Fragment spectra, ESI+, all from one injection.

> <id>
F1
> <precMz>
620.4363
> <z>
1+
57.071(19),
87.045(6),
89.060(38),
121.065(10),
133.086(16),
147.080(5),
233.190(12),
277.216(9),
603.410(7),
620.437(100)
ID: Level 3: related to the [M+NH4]+ ion of Nonoxynol-9, CCCCCCCCCc1ccc(OCCOCCOCCOCCOCCOCCOCCOCCOCCO)cc1, with -CH2 (-14.0157 Da). (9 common, 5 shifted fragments) Formula C32H58O10, [M+NH4]+. Reads as one CH2 fewer (demethylated form or lower homolog). Treat the relationship as a lead only. It comes off at 9.3 min.
Fragment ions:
57.071 C4H9+
87.045 C4H7O2+
89.060 C4H9O2+
121.065 C8H9O+
133.086 C6H13O3+
147.080 C10H11O+
620.437 precursor

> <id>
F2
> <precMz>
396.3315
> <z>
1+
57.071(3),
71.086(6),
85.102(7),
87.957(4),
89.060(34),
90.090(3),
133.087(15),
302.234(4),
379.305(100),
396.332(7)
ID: Ion C20H46NO6+, likely [M+NH4]+ of C20H42O6; structure open. (p = 0.93). It comes off at 9.4 min.
Candidates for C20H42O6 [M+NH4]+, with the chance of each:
35% 2-[2-[2-[2-(2-decoxyethoxy)ethoxy]ethoxy]ethoxy]ethanol, CCCCCCCCCCOCCOCCOCCOCCOCCO
11% CC(C)CCCCCCCOCCOCCOCCOCCOCCO
5% CCCCCCC(C)CCOCCOCCOCCOCCOCCO
5% CCCCC(C)CCCCOCCOCCOCCOCCOCCO
5% CCCCCCCC(C)COCCOCCOCCOCCOCCO
39% other
Fragment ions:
71.086 C5H11+
85.102 C6H13+
89.060 C4H9O2+
133.087 C6H13O3+
379.305 C20H43O6+
396.332 precursor

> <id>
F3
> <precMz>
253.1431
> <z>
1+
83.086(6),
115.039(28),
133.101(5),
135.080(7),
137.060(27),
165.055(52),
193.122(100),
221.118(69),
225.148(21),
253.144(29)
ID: Ion C14H21O4+, likely [M+H]+ of C14H20O4; structure open. (p = 0.95). It comes off at 9.4 min.
Candidates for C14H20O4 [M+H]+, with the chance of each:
9% COC(=O)CCC(=O)C1=C(C)C(=O)CCC1(C)C (in silico)
7% COC(=O)C1(C)CC2C(=O)CC1(C)C(=O)C2(C)C
84% other
Fragment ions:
83.086 C6H11+
115.039 C5H7O3+
133.101 C10H13+
135.080 C9H11O+
137.060 C8H9O2+
165.055 C9H9O3+
193.122 C12H17O2+
221.118 C13H17O3+
253.144 precursor

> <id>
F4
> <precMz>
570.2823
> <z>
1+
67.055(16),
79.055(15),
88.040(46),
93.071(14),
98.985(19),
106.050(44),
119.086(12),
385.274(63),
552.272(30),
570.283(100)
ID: Level 3: C28H44NO9P | [M+H]+ | LPS 22:6 or isomer. The chain is known only by its carbons and double bonds. It comes off at 9.4 min.
Fragment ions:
93.071 C7H9+
98.985 H4O4P+
106.050 C3H8NO3+
119.086 C9H11+
570.283 precursor

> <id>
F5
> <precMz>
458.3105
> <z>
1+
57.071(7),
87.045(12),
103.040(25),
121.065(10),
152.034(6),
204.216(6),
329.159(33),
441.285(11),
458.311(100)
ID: Tentative composition C24H44NO7+. (p = 0.63). It comes off at 9.5 min.
Candidates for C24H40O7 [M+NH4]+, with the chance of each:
34% CCCCCC(C)(C)c1ccc(OCCOCCOCCOCCOCC(=O)O)cc1
4% CCCCCCCCc1ccc(OCCOCCOCCOCCOCC(=O)O)cc1
62% other
Fragment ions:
57.071 C4H9+
87.045 C4H7O2+
103.040 C4H7O3+
121.065 C8H9O+
152.034 C7H6NO3+
329.159 C16H25O7+
441.285 C24H41O7+
458.311 precursor

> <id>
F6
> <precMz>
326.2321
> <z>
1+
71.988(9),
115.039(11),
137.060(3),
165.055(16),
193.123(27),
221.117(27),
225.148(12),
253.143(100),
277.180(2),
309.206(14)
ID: The ion is C18H32NO4+. (p = 0.99). It comes off at 9.6 min.
Fragment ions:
115.039 C5H7O3+
165.055 C9H9O3+
193.123 C12H17O2+
253.143 C14H21O4+
309.206 C18H29O4+

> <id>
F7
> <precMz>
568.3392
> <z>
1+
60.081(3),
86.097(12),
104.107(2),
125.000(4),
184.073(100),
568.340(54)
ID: [M+H]+ of LPC 22:6, C30H50NO7P (rule-based lipid annotation). Double-bond position and branching are not determined. It comes off at 9.7 min.
Fragment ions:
86.097 C5H12N+
125.000 C2H6O4P+
568.340 precursor

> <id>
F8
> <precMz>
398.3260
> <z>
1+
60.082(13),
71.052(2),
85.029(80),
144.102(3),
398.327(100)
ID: acylcarnitine; CAR 16:1; C23H43NO4; [M+H]+. Double-bond position and branching are not determined. It comes off at 9.7 min.
Fragment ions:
60.082 C3H10N+
85.029 C4H5O2+
398.327 precursor

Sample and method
Species: Mus musculus
Mass spectrometer: Q Exactive
Study design: LC-MS/MS data from mouse whole brain lipid extracts and lipid standard mixes were acquired to support FDR-controlled metabolite annotation for imaging mass spectrometry. The runs differ mainly in collision energy and sample type (brain extract vs standard mix).
Method: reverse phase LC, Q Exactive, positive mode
Extract: chloroform lipid extract, 3x diluted
Genotype: wild type
Material: whole brain
Study: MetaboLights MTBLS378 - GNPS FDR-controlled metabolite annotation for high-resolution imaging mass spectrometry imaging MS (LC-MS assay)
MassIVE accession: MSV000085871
